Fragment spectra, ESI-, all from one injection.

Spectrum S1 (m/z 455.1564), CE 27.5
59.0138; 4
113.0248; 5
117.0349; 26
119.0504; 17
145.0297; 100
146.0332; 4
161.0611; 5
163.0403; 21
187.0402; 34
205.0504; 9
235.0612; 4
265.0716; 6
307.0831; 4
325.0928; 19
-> Ion C21H27O11-, likely [M-H]- of C21H28O11; structure open. Likely class: Fatty Acyls. (p = 0.99).
Peak formulas, by exact mass: 325.0928 = C15H17O8- | 307.0831 = C15H15O7- | 265.0716 = C13H13O6- | 205.0504 = C11H9O4- | 187.0402 = C11H7O3- | 163.0403 = C9H7O3- | 161.0611 = C10H9O2- | 145.0297 = C9H5O2- | 119.0504 = C8H7O- | 117.0349 = C8H5O- | 113.0248 = C5H5O3- | 59.0138 = C2H3O2-

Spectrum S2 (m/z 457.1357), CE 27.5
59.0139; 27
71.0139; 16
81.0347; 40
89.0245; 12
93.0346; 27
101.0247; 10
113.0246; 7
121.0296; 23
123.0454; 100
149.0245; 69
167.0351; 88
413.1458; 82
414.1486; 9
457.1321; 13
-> Ion C20H25O12-, likely [M-H]- of C20H26O12; structure open. (p = 0.96).
Peak formulas, by exact mass: 457.1321 = C20H25O12- precursor | 413.1458 = C19H25O10- | 167.0351 = C8H7O4- | 149.0245 = C8H5O3- | 123.0454 = C7H7O2- | 121.0296 = C7H5O2- | 113.0246 = C5H5O3- | 101.0247 = C4H5O3- | 93.0346 = C6H5O- | 89.0245 = C3H5O3- | 81.0347 = C5H5O- | 71.0139 = C3H3O2- | 59.0139 = C2H3O2-

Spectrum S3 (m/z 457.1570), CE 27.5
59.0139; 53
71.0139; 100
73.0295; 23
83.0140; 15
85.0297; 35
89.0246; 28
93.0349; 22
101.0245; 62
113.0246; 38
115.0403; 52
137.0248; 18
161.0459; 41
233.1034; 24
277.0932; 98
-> Ion C17H29O14-, likely [M-H]- of C17H30O14; structure open. (p = 0.92).
Peak formulas, by exact mass: 277.0932 = C11H17O8- | 233.1034 = C10H17O6- | 161.0459 = C6H9O5- | 137.0248 = C7H5O3- | 115.0403 = C5H7O3- | 113.0246 = C5H5O3- | 101.0245 = C4H5O3- | 93.0349 = C6H5O- | 89.0246 = C3H5O3- | 85.0297 = C4H5O2- | 83.0140 = C4H3O2- | 73.0295 = C3H5O2- | 71.0139 = C3H3O2- | 59.0139 = C2H3O2-

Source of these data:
Species named by the depositors: Lygodium japonicum
Acquired on: Q Exactive
Project: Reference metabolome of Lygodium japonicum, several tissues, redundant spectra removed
